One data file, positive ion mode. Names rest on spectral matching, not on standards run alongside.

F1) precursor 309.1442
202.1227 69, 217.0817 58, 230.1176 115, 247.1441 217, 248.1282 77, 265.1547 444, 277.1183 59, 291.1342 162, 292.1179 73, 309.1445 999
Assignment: Ion formula C15H21N2O5+; adduct and structure open. Retention 2.8 min.
Peaks: 202.1227 C13H16NO+ (C2H5NO4 lost); 217.0817 C8H13N2O5+ (C7H8 lost); 230.1176 C14H16NO2+ (CH5NO3 lost); 247.1441 C14H19N2O2+ (CH2O3 lost); 248.1282 C14H18NO3+ (CH3NO2 lost); 265.1547 C14H21N2O3+ (CO2 lost); 277.1183 C14H17N2O4+ (CH4O lost); 291.1342 C15H19N2O4+ (H2O lost); 292.1179 C15H18NO5+ (NH3 lost); 309.1445 C15H21N2O5+ (precursor)

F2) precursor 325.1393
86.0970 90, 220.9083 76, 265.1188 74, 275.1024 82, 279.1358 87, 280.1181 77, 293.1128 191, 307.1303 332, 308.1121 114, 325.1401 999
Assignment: Ion formula C15H21N2O6+; adduct and structure open. Retention 3.0 min.
Peaks: 86.0970 C5H12N+; 265.1188 C13H17N2O4+ (C2H4O2 lost); 275.1024 C14H15N2O4+ (CH6O2 lost); 280.1181 C14H18NO5+ (CH3NO lost); 293.1128 C14H17N2O5+ (CH4O lost); 307.1303 C15H19N2O5+ (H2O lost); 325.1401 C15H21N2O6+ (precursor)

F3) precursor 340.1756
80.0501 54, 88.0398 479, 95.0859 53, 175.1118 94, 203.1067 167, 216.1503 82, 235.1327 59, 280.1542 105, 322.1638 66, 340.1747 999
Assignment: Likely formula C17H25NO6 ([M+H]+, ion C17H26NO6+). Retention 2.8 min.
Peaks: 80.0501 C5H6N+; 88.0398 C3H6NO2+; 95.0859 C7H11+; 175.1118 C12H15O+ (C5H11NO5 lost); 203.1067 C13H15O2+ (C4H11NO4 lost); 235.1327 C14H19O3+ (C3H7NO3 lost); 280.1542 C15H22NO4+ (C2H4O2 lost); 340.1747 C17H26NO6+ (precursor)

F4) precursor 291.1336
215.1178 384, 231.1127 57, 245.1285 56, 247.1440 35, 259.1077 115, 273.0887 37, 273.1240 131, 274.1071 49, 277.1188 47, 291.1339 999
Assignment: Ion formula C15H19N2O4+; adduct and structure open. Retention 3.2 min.
Peaks: 215.1178 C13H15N2O+ (C2H4O3 lost); 231.1127 C13H15N2O2+ (C2H4O2 lost); 245.1285 C14H17N2O2+ (CH2O2 lost); 247.1440 C14H19N2O2+ (CO2 lost); 259.1077 C14H15N2O3+ (CH4O lost); 273.1240 C15H17N2O3+ (H2O lost); 274.1071 C15H16NO4+ (NH3 lost); 277.1188 C14H17N2O4+ (CH2 lost); 291.1339 C15H19N2O4+ (precursor)

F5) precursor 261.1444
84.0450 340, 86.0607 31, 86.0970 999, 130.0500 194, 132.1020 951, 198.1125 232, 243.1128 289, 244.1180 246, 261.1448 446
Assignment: [M+H]+, C11H20N2O5, CC(C)CC(N=C(O)CCC(N)C(=O)O)C(=O)O, gamma-Glutamylleucine [level 2] Isomers are not excluded. (Carboxylic acids and derivatives). Retention 2.6 min.
Peaks: 84.0450 C4H6NO+ (C7H15NO4 lost); 86.0607 C4H8NO+ (C7H13NO4 lost); 86.0970 C5H12N+ (C6H9NO5 lost); 130.0500 C5H8NO3+ (C6H13NO2 lost); 132.1020 C6H14NO2+ (C5H7NO3 lost); 198.1125 C10H16NO3+ (CH5NO2 lost); 244.1180 C11H18NO5+ (NH3 lost); 261.1448 C11H21N2O5+ (precursor)

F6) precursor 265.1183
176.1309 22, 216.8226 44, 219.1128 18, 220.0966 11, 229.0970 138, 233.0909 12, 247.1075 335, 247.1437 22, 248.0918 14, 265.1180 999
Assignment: Ion formula C13H17N2O4+; adduct and structure open. Retention 2.6 min.
Peaks: 219.1128 C12H15N2O2+ (CH2O2 lost); 229.0970 C13H13N2O2+ (2 H2O lost); 247.1075 C13H15N2O3+ (H2O lost); 248.0918 C13H14NO4+ (NH3 lost); 265.1180 C13H17N2O4+ (precursor)

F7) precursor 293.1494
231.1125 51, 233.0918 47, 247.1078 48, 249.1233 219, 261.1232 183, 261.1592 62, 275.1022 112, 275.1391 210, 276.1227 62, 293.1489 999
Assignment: Ion formula C15H21N2O4+; adduct and structure open. Retention 2.7 min.
Peaks: 231.1125 C13H15N2O2+ (C2H6O2 lost); 233.0918 C12H13N2O3+ (C3H8O lost); 247.1078 C13H15N2O3+ (C2H6O lost); 249.1233 C13H17N2O3+ (C2H4O lost); 261.1232 C14H17N2O3+ (CH4O lost); 275.1391 C15H19N2O3+ (H2O lost); 276.1227 C15H18NO4+ (NH3 lost); 293.1489 C15H21N2O4+ (precursor)

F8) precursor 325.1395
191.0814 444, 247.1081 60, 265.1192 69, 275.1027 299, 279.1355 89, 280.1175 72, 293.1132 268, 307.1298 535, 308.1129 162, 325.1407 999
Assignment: Ion formula C15H21N2O6+; adduct and structure open. Retention 3.4 min.
Peaks: 191.0814 C10H11N2O2+ (C5H10O4 lost); 247.1081 C13H15N2O3+ (C2H6O3 lost); 265.1192 C13H17N2O4+ (C2H4O2 lost); 275.1027 C14H15N2O4+ (CH6O2 lost); 279.1355 C14H19N2O4+ (CH2O2 lost); 293.1132 C14H17N2O5+ (CH4O lost); 307.1298 C15H19N2O5+ (H2O lost); 308.1129 C15H18NO6+ (NH3 lost); 325.1407 C15H21N2O6+ (precursor)

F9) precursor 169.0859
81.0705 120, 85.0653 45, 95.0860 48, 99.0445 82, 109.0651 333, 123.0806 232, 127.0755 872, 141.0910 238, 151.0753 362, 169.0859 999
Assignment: Ion formula C9H13O3+; adduct and structure open. Retention 3.2 min.
Peaks: 81.0705 C6H9+ (C3H4O3 lost); 85.0653 C5H9O+ (C4H4O2 lost); 95.0860 C7H11+ (C2H2O3 lost); 99.0445 C5H7O2+ (C4H6O lost); 109.0651 C7H9O+ (C2H4O2 lost); 123.0806 C8H11O+ (CH2O2 lost); 127.0755 C7H11O2+ (C2H2O lost); 141.0910 C8H13O2+ (CO lost); 151.0753 C9H11O2+ (H2O lost); 169.0859 C9H13O3+ (precursor)

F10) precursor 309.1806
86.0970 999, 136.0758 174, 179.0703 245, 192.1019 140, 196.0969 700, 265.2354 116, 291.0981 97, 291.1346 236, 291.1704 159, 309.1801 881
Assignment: Likely formula C16H24N2O4 ([M+H]+, ion C16H25N2O4+). Likely class: Carboxylic acids and derivatives. Retention 2.8 min.
Ranked candidates for C16H24N2O4 [M+H]+: 18% COC(=O)C(Cc1ccc(O)cc1)NC(=O)C(N)CC(C)C; 82% not listed
Peaks: 86.0970 C5H12N+; 136.0758 C8H10NO+ (C8H15NO3 lost); 179.0703 C10H11O3+ (C6H14N2O lost); 192.1019 C11H14NO2+ (C5H11NO2 lost); 196.0969 C10H14NO3+ (C6H11NO lost); 291.1704 C16H23N2O3+ (H2O lost); 309.1801 C16H25N2O4+ (precursor)

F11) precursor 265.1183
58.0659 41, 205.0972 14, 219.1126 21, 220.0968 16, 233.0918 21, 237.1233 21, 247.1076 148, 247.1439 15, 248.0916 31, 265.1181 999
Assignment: Ion formula C13H17N2O4+; adduct and structure open. Retention 2.7 min.
Peaks: 58.0659 C3H8N+; 205.0972 C11H13N2O2+ (C2H4O2 lost); 219.1126 C12H15N2O2+ (CH2O2 lost); 220.0968 C12H14NO3+ (CH3NO lost); 233.0918 C12H13N2O3+ (CH4O lost); 237.1233 C12H17N2O3+ (CO lost); 247.1076 C13H15N2O3+ (H2O lost); 248.0916 C13H14NO4+ (NH3 lost); 265.1181 C13H17N2O4+ (precursor)

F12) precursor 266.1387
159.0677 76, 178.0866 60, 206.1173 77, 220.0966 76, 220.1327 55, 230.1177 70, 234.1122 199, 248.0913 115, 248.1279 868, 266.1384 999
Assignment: Ion formula C14H20NO4+; adduct and structure open. Retention 2.9 min.
Peaks: 178.0866 C10H12NO2+ (C4H8O2 lost); 206.1173 C12H16NO2+ (C2H4O2 lost); 220.0966 C12H14NO3+ (C2H6O lost); 230.1177 C14H16NO2+ (2 H2O lost); 234.1122 C13H16NO3+ (CH4O lost); 248.1279 C14H18NO3+ (H2O lost); 266.1384 C14H20NO4+ (precursor)

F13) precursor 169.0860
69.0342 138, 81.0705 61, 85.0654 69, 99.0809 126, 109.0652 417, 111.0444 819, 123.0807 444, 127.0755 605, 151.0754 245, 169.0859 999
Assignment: Ion formula C9H13O3+; adduct and structure open. Retention 3.5 min.
Ranked candidates for C9H12O3 [M+H]+: 18% 3-methyl-2-(3-oxobutyl)-2H-furan-5-one, CC(=O)CCC1OC(=O)C=C1C; 4% Epoxyoxophorone, CC1(C)CC(=O)C2OC2(C)C1=O; 3% 2-(3-oxobutyl)cyclopentane-1,3-dione, CC(=O)CCC1C(=O)CCC1=O; 3% CC(=O)CCC1=C(C)COC1=O (in silico); 72% not listed
Peaks: 69.0342 C4H5O+ (C5H8O2 lost); 81.0705 C6H9+ (C3H4O3 lost); 85.0654 C5H9O+ (C4H4O2 lost); 99.0809 C6H11O+ (C3H2O2 lost); 109.0652 C7H9O+ (C2H4O2 lost); 111.0444 C6H7O2+ (C3H6O lost); 123.0807 C8H11O+ (CH2O2 lost); 127.0755 C7H11O2+ (C2H2O lost); 151.0754 C9H11O2+ (H2O lost); 169.0859 C9H13O3+ (precursor)

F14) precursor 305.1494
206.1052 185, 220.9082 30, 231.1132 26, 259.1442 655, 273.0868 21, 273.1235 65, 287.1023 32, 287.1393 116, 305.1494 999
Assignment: Ion formula C16H21N2O4+; adduct and structure open. Retention 2.6 min.
Ranked candidates for C16H20N2O4 [M+H]+: 8% COC1=CC(=O)NC1=Cc1ccc(CCCCCC(=O)O)[nH]1; 4% CCC1C(=O)NC(C=C2NC(=O)C(CCC(=O)O)=C2C)=C1C; 88% not listed
Peaks: 206.1052 C11H14N2O2+•; 259.1442 C15H19N2O2+ (CH2O2 lost); 273.1235 C15H17N2O3+ (CH4O lost); 287.1393 C16H19N2O3+ (H2O lost); 305.1494 C16H21N2O4+ (precursor)

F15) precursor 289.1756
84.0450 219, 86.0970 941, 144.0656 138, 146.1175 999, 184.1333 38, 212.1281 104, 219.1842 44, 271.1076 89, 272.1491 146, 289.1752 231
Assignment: Likely formula C13H24N2O5 ([M+H]+, ion C13H25N2O5+). Likely class: Carboxylic acids and derivatives. Retention 2.8 min.
Ranked candidates for C13H24N2O5 [M+H]+: 13% COC(=O)C(N)CCC(=O)NC(CC(C)C)C(=O)OC (in silico); 87% not listed
Peaks: 84.0450 C4H6NO+; 86.0970 C5H12N+; 144.0656 C6H10NO3+ (C7H15NO2 lost); 146.1175 C7H16NO2+ (C6H9NO3 lost); 212.1281 C11H18NO3+ (C2H7NO2 lost); 272.1491 C13H22NO5+ (NH3 lost); 289.1752 C13H25N2O5+ (precursor)

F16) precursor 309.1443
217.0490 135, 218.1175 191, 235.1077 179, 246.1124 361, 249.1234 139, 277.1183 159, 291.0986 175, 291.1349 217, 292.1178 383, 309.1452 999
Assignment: Ion formula C15H21N2O5+; adduct and structure open. Retention 3.5 min.
Peaks: 218.1175 C13H16NO2+ (C2H5NO3 lost); 235.1077 C12H15N2O3+ (C3H6O2 lost); 246.1124 C14H16NO3+ (CH5NO2 lost); 249.1234 C13H17N2O3+ (C2H4O2 lost); 277.1183 C14H17N2O4+ (CH4O lost); 291.1349 C15H19N2O4+ (H2O lost); 292.1178 C15H18NO5+ (NH3 lost); 309.1452 C15H21N2O5+ (precursor)

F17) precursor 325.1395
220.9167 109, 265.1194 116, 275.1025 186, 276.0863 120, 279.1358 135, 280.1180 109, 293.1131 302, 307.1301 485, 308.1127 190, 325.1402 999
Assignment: Ion formula C15H21N2O6+; adduct and structure open. Retention 3.2 min.
Peaks: 265.1194 C13H17N2O4+ (C2H4O2 lost); 275.1025 C14H15N2O4+ (CH6O2 lost); 276.0863 C14H14NO5+ (CH7NO lost); 280.1180 C14H18NO5+ (CH3NO lost); 293.1131 C14H17N2O5+ (CH4O lost); 307.1301 C15H19N2O5+ (H2O lost); 308.1127 C15H18NO6+ (NH3 lost); 325.1402 C15H21N2O6+ (precursor)

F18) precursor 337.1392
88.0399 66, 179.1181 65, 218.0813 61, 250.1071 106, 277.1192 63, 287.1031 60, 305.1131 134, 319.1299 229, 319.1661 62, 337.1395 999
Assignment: Ion formula C16H21N2O6+; adduct and structure open. Retention 3.0 min.
Peaks: 88.0399 C3H6NO2+; 179.1181 C10H15N2O+ (C6H6O5 lost); 218.0813 C12H12NO3+ (C4H9NO3 lost); 250.1071 C13H16NO4+ (C3H5NO2 lost); 277.1192 C14H17N2O4+ (C2H4O2 lost); 287.1031 C15H15N2O4+ (CH6O2 lost); 305.1131 C15H17N2O5+ (CH4O lost); 319.1299 C16H19N2O5+ (H2O lost); 337.1395 C16H21N2O6+ (precursor)

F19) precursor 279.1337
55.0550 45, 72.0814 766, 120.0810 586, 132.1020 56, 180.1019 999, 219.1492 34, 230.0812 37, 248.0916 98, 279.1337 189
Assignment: Ion formula C14H19N2O4+; adduct and structure open. Likely class: Carboxylic acids and derivatives. Retention 3.2 min.
Peaks: 55.0550 C4H7+; 72.0814 C4H10N+; 120.0810 C8H10N+ (C6H9NO4 lost); 132.1020 C6H14NO2+ (C8H5NO2 lost); 180.1019 C10H14NO2+ (C4H5NO2 lost); 248.0916 C13H14NO4+ (CH5N lost); 279.1337 C14H19N2O4+ (precursor)

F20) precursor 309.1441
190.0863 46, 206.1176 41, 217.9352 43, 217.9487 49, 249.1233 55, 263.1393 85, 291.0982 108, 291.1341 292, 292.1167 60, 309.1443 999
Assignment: Ion formula C15H21N2O5+; adduct and structure open. Retention 2.7 min.
Peaks: 190.0863 C11H12NO2+ (C4H9NO3 lost); 206.1176 C12H16NO2+ (C3H5NO3 lost); 249.1233 C13H17N2O3+ (C2H4O2 lost); 263.1393 C14H19N2O3+ (CH2O2 lost); 291.1341 C15H19N2O4+ (H2O lost); 309.1443 C15H21N2O5+ (precursor)

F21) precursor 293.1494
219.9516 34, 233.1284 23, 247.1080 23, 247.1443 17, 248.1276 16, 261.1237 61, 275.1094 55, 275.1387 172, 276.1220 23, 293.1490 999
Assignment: Ion formula C15H21N2O4+; adduct and structure open. Retention 2.5 min.
Peaks: 233.1284 C13H17N2O2+ (C2H4O2 lost); 247.1080 C13H15N2O3+ (C2H6O lost); 247.1443 C14H19N2O2+ (CH2O2 lost); 261.1237 C14H17N2O3+ (CH4O lost); 275.1387 C15H19N2O3+ (H2O lost); 293.1490 C15H21N2O4+ (precursor)

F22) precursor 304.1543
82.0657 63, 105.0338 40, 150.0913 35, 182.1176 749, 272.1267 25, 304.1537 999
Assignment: C17H21NO4, seen as [M+H]+. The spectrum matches Cocaine, COC(=O)C1C(OC(=O)c2ccccc2)CC2CCC1N2C (MSI level 2). Compound class: Benzene and substituted derivatives. Retention 3.4 min.
Peaks: 82.0657 C5H8N+; 105.0338 C7H5O+ benzoyl; 150.0913 C9H12NO+ (C8H10O3 lost); 182.1176 C10H16NO2+ (*C1CC2CCC(C1C(=O)OC)N2C); 304.1537 C17H22NO4+ (precursor)

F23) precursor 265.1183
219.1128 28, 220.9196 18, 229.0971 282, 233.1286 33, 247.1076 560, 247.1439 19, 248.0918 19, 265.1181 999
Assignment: Likely formula C13H16N2O4 ([M+H]+, ion C13H17N2O4+). Retention 2.5 min.
Peaks: 219.1128 C12H15N2O2+ (CH2O2 lost); 229.0971 C13H13N2O2+ (2 H2O lost); 247.1076 C13H15N2O3+ (H2O lost); 265.1181 C13H17N2O4+ (precursor)

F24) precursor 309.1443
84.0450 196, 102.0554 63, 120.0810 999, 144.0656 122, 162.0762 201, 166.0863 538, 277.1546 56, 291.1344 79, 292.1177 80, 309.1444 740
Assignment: Likely formula C15H20N2O5 ([M+H]+, ion C15H21N2O5+). Likely class: Carboxylic acids and derivatives. Retention 2.6 min.
Ranked candidates for C15H20N2O5 [M+H]+: 16% COC(=O)C(N)CCC(=O)NC(Cc1ccccc1)C(=O)O (in silico); 84% not listed
Peaks: 84.0450 C4H6NO+; 102.0554 C4H8NO2+; 120.0810 C8H10N+ (C7H11NO5 lost); 144.0656 C6H10NO3+ (C9H11NO2 lost); 162.0762 C6H12NO4+ (C9H9NO lost); 166.0863 C9H12NO2+ (C6H9NO3 lost); 291.1344 C15H19N2O4+ (H2O lost); 292.1177 C15H18NO5+ (NH3 lost); 309.1444 C15H21N2O5+ (precursor)

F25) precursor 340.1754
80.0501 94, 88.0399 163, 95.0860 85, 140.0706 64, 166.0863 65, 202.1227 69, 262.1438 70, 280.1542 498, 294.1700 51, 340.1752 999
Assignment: Likely formula C17H25NO6 ([M+H]+, ion C17H26NO6+). Likely class: Carboxylic acids and derivatives. Retention 3.3 min.
Peaks: 80.0501 C5H6N+; 88.0399 C3H6NO2+; 95.0860 C7H11+; 140.0706 C7H10NO2+; 166.0863 C9H12NO2+ (C8H14O4 lost); 202.1227 C13H16NO+ (C4H10O5 lost); 262.1438 C15H20NO3+ (C2H6O3 lost); 280.1542 C15H22NO4+ (C2H4O2 lost); 294.1700 C16H24NO4+ (CH2O2 lost); 340.1752 C17H26NO6+ (precursor)

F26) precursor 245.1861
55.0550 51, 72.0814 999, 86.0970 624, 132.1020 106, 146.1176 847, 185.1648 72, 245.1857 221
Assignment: Likely formula C12H24N2O3 ([M+H]+, ion C12H25N2O3+). Likely class: Carboxylic acids and derivatives. Retention 2.8 min.
Peaks: 55.0550 C4H7+ (C8H18N2O3 lost); 72.0814 C4H10N+ (C8H15NO3 lost); 86.0970 C5H12N+ (C7H13NO3 lost); 132.1020 C6H14NO2+ (C6H11NO lost); 146.1176 C7H16NO2+ (C5H9NO lost); 185.1648 C10H21N2O+ (C2H4O2 lost); 245.1857 C12H25N2O3+ (precursor)

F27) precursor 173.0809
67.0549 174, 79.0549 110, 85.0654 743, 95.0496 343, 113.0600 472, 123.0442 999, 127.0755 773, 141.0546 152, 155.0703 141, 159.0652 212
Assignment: Ion formula C8H13O4+; adduct and structure open. Retention 3.6 min.
Peaks: 67.0549 C5H7+ (C3H6O4 lost); 79.0549 C6H7+ (C2H6O4 lost); 85.0654 C5H9O+ (C3H4O3 lost); 95.0496 C6H7O+ (C2H6O3 lost); 113.0600 C6H9O2+ (C2H4O2 lost); 123.0442 C7H7O2+ (CH6O2 lost); 127.0755 C7H11O2+ (CH2O2 lost); 141.0546 C7H9O3+ (CH4O lost); 155.0703 C8H11O3+ (H2O lost); 159.0652 C7H11O4+ (CH2 lost)

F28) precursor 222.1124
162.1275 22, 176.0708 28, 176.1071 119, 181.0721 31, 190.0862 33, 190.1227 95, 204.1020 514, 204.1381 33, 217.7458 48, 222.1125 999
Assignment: Likely formula C12H15NO3 ([M+H]+, ion C12H16NO3+). Retention 2.5 min.
Peaks: 176.0708 C10H10NO2+ (C2H6O lost); 176.1071 C11H14NO+ (CH2O2 lost); 190.0862 C11H12NO2+ (CH4O lost); 204.1020 C12H14NO2+ (H2O lost); 222.1125 C12H16NO3+ (precursor)

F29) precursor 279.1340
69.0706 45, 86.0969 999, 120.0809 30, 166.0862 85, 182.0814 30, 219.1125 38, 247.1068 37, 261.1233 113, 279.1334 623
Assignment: Ion formula C14H19N2O4+; adduct and structure open. Likely class: Carboxylic acids and derivatives. Retention 2.9 min.
Peaks: 69.0706 C5H9+; 86.0969 C5H12N+ (C9H7NO4 lost); 166.0862 C9H12NO2+ (C5H7NO2 lost); 261.1233 C14H17N2O3+ (H2O lost); 279.1334 C14H19N2O4+ (precursor)

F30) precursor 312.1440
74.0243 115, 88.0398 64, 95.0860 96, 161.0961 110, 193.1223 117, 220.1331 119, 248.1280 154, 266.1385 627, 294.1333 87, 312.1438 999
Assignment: Putatively 3-Pyrrolidineacetic acid, 2-carboxy-4-[(1Z,3E,5R)-5-carboxy-1-methyl-1,3-hexadien-1-yl]-, (2S,3S,4S)- (C15H21NO6, [M+H]+): CC(=CC=CC(C)C(=O)O)C1CNC(C(=O)O)C1CC(=O)O. Belongs to Organic acids and derivatives > Carboxylic acids and derivatives. Retention 3.1 min.
Peaks: 74.0243 C2H4NO2+; 88.0398 C3H6NO2+; 95.0860 C7H11+; 161.0961 C11H13O+ (C4H9NO5 lost); 193.1223 C12H17O2+ (C3H5NO4 lost); 220.1331 C13H18NO2+ (C2H4O4 lost); 248.1280 C14H18NO3+ (CH2O2 + H2O lost); 266.1385 C14H20NO4+ (CH2O2 lost); 294.1333 C15H20NO5+ (H2O lost); 312.1438 C15H22NO6+ (precursor)

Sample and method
Source given for the study: environmental samples
Extract: PPL solid-phase extraction
Material: algae extract 5% in marine DOM
Method: laboratory 8
Study: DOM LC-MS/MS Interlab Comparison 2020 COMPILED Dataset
